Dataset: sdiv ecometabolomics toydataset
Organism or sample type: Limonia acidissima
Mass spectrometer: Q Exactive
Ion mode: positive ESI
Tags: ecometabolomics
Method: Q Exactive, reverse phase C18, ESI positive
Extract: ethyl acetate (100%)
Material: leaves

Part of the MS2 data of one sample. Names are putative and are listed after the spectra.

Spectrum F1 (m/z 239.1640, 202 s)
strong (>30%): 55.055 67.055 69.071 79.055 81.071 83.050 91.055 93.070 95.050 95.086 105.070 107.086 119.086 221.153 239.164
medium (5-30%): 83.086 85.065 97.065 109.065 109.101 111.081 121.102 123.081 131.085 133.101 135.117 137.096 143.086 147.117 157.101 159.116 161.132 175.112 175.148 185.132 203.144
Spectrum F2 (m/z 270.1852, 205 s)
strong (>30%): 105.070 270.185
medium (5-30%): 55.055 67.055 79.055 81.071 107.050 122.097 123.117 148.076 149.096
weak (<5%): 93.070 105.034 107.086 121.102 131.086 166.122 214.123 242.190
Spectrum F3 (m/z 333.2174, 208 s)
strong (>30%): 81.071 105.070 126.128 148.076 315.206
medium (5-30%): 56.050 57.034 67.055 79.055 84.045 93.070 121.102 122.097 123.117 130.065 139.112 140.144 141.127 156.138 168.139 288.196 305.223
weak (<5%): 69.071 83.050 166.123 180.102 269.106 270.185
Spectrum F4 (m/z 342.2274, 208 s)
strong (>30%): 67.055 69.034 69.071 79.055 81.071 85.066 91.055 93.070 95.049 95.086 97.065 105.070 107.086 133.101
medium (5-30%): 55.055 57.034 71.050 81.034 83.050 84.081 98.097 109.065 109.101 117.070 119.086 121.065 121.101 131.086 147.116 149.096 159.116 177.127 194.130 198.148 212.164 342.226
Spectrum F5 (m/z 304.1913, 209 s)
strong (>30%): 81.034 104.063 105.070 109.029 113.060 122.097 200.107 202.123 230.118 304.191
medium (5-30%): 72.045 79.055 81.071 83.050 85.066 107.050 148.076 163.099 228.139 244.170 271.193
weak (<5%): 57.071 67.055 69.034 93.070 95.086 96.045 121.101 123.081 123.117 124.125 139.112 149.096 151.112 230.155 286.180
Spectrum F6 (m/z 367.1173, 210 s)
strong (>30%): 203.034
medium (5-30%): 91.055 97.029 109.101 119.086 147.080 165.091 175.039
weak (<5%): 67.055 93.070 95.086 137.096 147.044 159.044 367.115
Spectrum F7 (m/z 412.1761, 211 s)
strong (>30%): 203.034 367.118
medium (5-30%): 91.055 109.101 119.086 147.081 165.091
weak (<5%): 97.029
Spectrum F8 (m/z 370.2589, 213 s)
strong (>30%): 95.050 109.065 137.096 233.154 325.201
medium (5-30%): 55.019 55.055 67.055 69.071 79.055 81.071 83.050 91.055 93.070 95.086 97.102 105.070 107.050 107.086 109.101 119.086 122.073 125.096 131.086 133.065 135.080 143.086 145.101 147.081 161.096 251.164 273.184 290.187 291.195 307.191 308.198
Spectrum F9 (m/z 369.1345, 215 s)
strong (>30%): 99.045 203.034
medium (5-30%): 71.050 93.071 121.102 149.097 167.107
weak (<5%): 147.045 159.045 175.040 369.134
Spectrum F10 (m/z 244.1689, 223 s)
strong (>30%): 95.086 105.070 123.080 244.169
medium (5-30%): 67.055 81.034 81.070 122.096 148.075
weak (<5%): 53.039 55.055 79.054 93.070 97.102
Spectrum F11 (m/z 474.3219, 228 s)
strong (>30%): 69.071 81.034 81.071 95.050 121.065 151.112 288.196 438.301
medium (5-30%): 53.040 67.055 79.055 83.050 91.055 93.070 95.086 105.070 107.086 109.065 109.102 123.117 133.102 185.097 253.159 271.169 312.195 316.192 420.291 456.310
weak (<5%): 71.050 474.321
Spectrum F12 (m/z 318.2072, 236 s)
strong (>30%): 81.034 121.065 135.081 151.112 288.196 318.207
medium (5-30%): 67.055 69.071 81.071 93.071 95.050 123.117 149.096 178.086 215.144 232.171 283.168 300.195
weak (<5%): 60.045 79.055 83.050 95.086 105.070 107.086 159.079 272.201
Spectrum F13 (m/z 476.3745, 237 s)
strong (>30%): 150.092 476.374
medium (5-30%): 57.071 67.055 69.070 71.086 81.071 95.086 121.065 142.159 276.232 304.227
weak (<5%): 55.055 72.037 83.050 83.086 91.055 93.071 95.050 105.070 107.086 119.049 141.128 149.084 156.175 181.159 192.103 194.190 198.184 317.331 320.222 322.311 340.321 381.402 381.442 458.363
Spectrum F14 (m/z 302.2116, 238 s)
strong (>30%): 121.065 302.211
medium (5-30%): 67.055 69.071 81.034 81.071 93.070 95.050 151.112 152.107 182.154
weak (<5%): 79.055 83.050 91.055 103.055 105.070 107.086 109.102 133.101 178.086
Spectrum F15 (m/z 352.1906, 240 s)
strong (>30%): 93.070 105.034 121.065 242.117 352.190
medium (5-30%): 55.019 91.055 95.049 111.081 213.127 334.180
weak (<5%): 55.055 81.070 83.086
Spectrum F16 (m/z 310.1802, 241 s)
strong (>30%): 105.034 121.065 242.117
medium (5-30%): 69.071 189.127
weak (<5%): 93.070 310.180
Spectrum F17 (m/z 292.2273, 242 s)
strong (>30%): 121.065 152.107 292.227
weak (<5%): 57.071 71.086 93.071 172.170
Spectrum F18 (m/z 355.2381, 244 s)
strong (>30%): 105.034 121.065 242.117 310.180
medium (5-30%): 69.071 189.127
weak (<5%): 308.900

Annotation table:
F1 (239.1640): The ion is C14H23O3+.
Fragment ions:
239.164 precursor
221.153 C14H21O2+
203.144 C14H19O+
185.132 C14H17+
175.148 C13H19+
175.112 C12H15O+
161.132 C12H17+
159.116 C12H15+
157.101 C12H13+
147.117 C11H15+
143.086 C11H11+
137.096 C9H13O+
135.117 C10H15+
133.101 C10H13+
131.085 C10H11+
123.081 C8H11O+
121.102 C9H13+
119.086 C9H11+
111.081 C7H11O+
109.101 C8H13+
109.065 C7H9O+
107.086 C8H11+
105.070 C8H9+
97.065 C6H9O+
95.086 C7H11+
95.050 C6H7O+
93.070 C7H9+
91.055 C7H7+
85.065 C5H9O+
83.086 C6H11+
83.050 C5H7O+
81.071 C6H9+
79.055 C6H7+
69.071 C5H9+
67.055 C5H7+
55.055 C4H7+
F2 (270.1852): The ion is C18H24NO+. Likely class: Fatty Acyls.
Fragment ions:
270.185 precursor
149.096 C10H13O+
148.076 C9H10NO+
123.117 C9H15+
122.097 C8H12N+
107.086 C8H11+
107.050 C7H7O+
105.070 C8H9+
93.070 C7H9+
81.071 C6H9+
79.055 C6H7+
67.055 C5H7+
55.055 C4H7+
F3 (333.2174): Ion C19H29N2O3+, likely [M+H]+ of C19H28N2O3; structure open.
Fragment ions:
315.206 C19H27N2O2+
305.223 C18H29N2O2+
288.196 C18H26NO2+
168.139 C10H18NO+
156.138 C9H18NO+
148.076 C9H10NO+
141.127 C9H17O+
140.144 C9H18N+
139.112 C9H15O+
130.065 C9H8N+
126.128 C8H16N+
123.117 C9H15+
122.097 C8H12N+
121.102 C9H13+
105.070 C8H9+
93.070 C7H9+
84.045 C4H6NO+
81.071 C6H9+
79.055 C6H7+
67.055 C5H7+
57.034 C3H5O+
56.050 C3H6N+
F4 (342.2274): The ion is C18H32NO5+.
Fragment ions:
342.226 precursor
212.164 C12H22NO2+
198.148 C11H20NO2+
194.130 C12H18O2+•
177.127 C12H17O+
159.116 C12H15+
149.096 C10H13O+
147.116 C11H15+
133.101 C10H13+
131.086 C10H11+
121.101 C9H13+
121.065 C8H9O+
119.086 C9H11+
117.070 C9H9+
109.101 C8H13+
109.065 C7H9O+
107.086 C8H11+
105.070 C8H9+
97.065 C6H9O+
95.086 C7H11+
95.049 C6H7O+
93.070 C7H9+
91.055 C7H7+
85.066 C5H9O+
83.050 C5H7O+
81.071 C6H9+
81.034 C5H5O+
79.055 C6H7+
71.050 C4H7O+
69.071 C5H9+
69.034 C4H5O+
67.055 C5H7+
57.034 C3H5O+
55.055 C4H7+
F5 (304.1913): Ion formula probably C18H26NO3+. Another ion of the same compound would help confirm this.
Fragment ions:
304.191 precursor
244.170 C16H22NO+
230.118 C14H16NO2+
228.139 C15H18NO+
202.123 C13H16NO+
200.107 C13H14NO+
148.076 C9H10NO+
122.097 C8H12N+
121.101 C9H13+
113.060 C6H9O2+
109.029 C6H5O2+
107.050 C7H7O+
105.070 C8H9+
104.063 C8H8+•
95.086 C7H11+
93.070 C7H9+
85.066 C5H9O+
83.050 C5H7O+
81.071 C6H9+
81.034 C5H5O+
79.055 C6H7+
72.045 C3H6NO+
67.055 C5H7+
F6 (367.1173): The ion is C21H19O6+. May be an in-source fragment of F7.
Fragment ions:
367.115 precursor
203.034 C11H7O4+
175.039 C10H7O3+
165.091 C10H13O2+
147.080 C10H11O+
147.044 C9H7O2+
119.086 C9H11+
97.029 C5H5O2+
91.055 C7H7+
F7 (412.1761): The ion is C23H26NO6+. Another ion of the same compound would help confirm this.
Fragment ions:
367.118 C21H19O6+
203.034 C11H7O4+
165.091 C10H13O2+
147.081 C10H11O+
119.086 C9H11+
109.101 C8H13+
97.029 C5H5O2+
91.055 C7H7+
F8 (370.2589): The ion is C20H36NO5+.
Fragment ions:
325.201 C18H29O5+
308.198 C18H28O4+•
307.191 C18H27O4+
291.195 C18H27O3+
290.187 C18H26O3+•
273.184 C18H25O2+
251.164 C15H23O3+
161.096 C11H13O+
147.081 C10H11O+
145.101 C11H13+
143.086 C11H11+
137.096 C9H13O+
135.080 C9H11O+
133.065 C9H9O+
131.086 C10H11+
125.096 C8H13O+
122.073 C8H10O+•
119.086 C9H11+
109.101 C8H13+
109.065 C7H9O+
107.086 C8H11+
107.050 C7H7O+
105.070 C8H9+
97.102 C7H13+
95.086 C7H11+
95.050 C6H7O+
93.070 C7H9+
91.055 C7H7+
83.050 C5H7O+
81.071 C6H9+
79.055 C6H7+
69.071 C5H9+
67.055 C5H7+
55.055 C4H7+
55.019 C3H3O+
F9 (369.1345): Ion C21H21O6+, likely [M+H]+ of C21H20O6; structure open.
Fragment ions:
369.134 precursor
203.034 C11H7O4+
175.040 C10H7O3+
167.107 C10H15O2+
149.097 C10H13O+
121.102 C9H13+
99.045 C5H7O2+
93.071 C7H9+
71.050 C4H7O+
Structure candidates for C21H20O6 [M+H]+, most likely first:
0.21 CC(=CCOc1c2ccoc2cc2oc(=O)ccc12)CC1CC(C)C(=O)O1
0.79 none of these
F10 (244.1689): The ion is C16H22NO+.
Fragment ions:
244.169 precursor
148.075 C9H10NO+
123.080 C8H11O+
122.096 C8H12N+
105.070 C8H9+
97.102 C7H13+
95.086 C7H11+
81.070 C6H9+
81.034 C5H5O+
67.055 C5H7+
F11 (474.3219): Ion formula probably C28H44NO5+.
Fragment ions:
474.321 precursor
456.310 C28H42NO4+
438.301 C28H40NO3+
420.291 C28H38NO2+
316.192 C19H26NO3+
312.195 C20H26NO2+
288.196 C18H26NO2+
271.169 C18H23O2+
253.159 C18H21O+
185.097 C13H13O+
151.112 C10H15O+
133.102 C10H13+
123.117 C9H15+
121.065 C8H9O+
109.102 C8H13+
109.065 C7H9O+
107.086 C8H11+
105.070 C8H9+
95.086 C7H11+
95.050 C6H7O+
93.070 C7H9+
91.055 C7H7+
83.050 C5H7O+
81.071 C6H9+
81.034 C5H5O+
79.055 C6H7+
69.071 C5H9+
67.055 C5H7+
53.040 C4H5+
F12 (318.2072): The ion is C19H28NO3+.
Fragment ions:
318.207 precursor
300.195 C19H26NO2+
288.196 C18H26NO2+
232.171 C15H22NO+
215.144 C15H19O+
178.086 C10H12NO2+
151.112 C10H15O+
149.096 C10H13O+
135.081 C9H11O+
123.117 C9H15+
121.065 C8H9O+
105.070 C8H9+
95.086 C7H11+
95.050 C6H7O+
93.071 C7H9+
83.050 C5H7O+
81.071 C6H9+
81.034 C5H5O+
79.055 C6H7+
69.071 C5H9+
67.055 C5H7+
60.045 C2H6NO+
F13 (476.3745): Ion formula probably C29H50NO4+.
Fragment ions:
476.374 precursor
340.321 C21H42NO2+
304.227 C19H30NO2+
276.232 C18H30NO+
156.175 C10H22N+
150.092 C9H12NO+
142.159 C9H20N+
121.065 C8H9O+
95.086 C7H11+
83.086 C6H11+
81.071 C6H9+
71.086 C5H11+
69.070 C5H9+
67.055 C5H7+
57.071 C4H9+
F14 (302.2116): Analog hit: N-[2-(4-hydroxyphenyl)ethyl]deca-2,4-dienamide | CCCCCC=CC=CC(=O)NCCc1ccc(O)cc1 | [M+H]+ | delta +14.0157 | +CH2. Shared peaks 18, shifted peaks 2. Formula C19H27NO2, [M+H]+. Likely change: one more CH2 (methylated form or homolog).
Fragment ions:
302.211 precursor
182.154 C11H20NO+
178.086 C10H12NO2+
152.107 C9H14NO+
151.112 C10H15O+
133.101 C10H13+
121.065 C8H9O+
109.102 C8H13+
107.086 C8H11+
105.070 C8H9+
103.055 C8H7+
95.050 C6H7O+
93.070 C7H9+
91.055 C7H7+
83.050 C5H7O+
81.071 C6H9+
81.034 C5H5O+
79.055 C6H7+
69.071 C5H9+
67.055 C5H7+
F15 (352.1906): The ion is C22H26NO3+.
Fragment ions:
352.190 precursor
334.180 C22H24NO2+
242.117 C15H16NO2+
213.127 C15H17O+
121.065 C8H9O+
111.081 C7H11O+
105.034 C7H5O+
95.049 C6H7O+
93.070 C7H9+
91.055 C7H7+
55.019 C3H3O+
F16 (310.1802): The ion is C20H24NO2+. May be an in-source fragment of F18.
Fragment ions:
310.180 precursor
242.117 C15H16NO2+
189.127 C13H17O+
121.065 C8H9O+
105.034 C7H5O+
69.071 C5H9+
F17 (292.2273): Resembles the [M+H]+ spectrum of a known compound (CCCCCCCCC(=O)NCCc1ccc(O)cc1, m/z 278.2115); the precursor differs by +CH2. (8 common, 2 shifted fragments) Ion C18H30NO2+, neutral C18H29NO2. Likely change: one more CH2 (methylated form or homolog).
Fragment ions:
292.227 precursor
172.170 C10H22NO+
152.107 C9H14NO+
121.065 C8H9O+
93.071 C7H9+
71.086 C5H11+
57.071 C4H9+
F18 (355.2381): Formula C22H30N2O2 ([M+H]+), rings plus double bonds: 9. No structure assigned.
Fragment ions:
310.180 C20H24NO2+
242.117 C15H16NO2+
189.127 C13H17O+
121.065 C8H9O+
105.034 C7H5O+
69.071 C5H9+
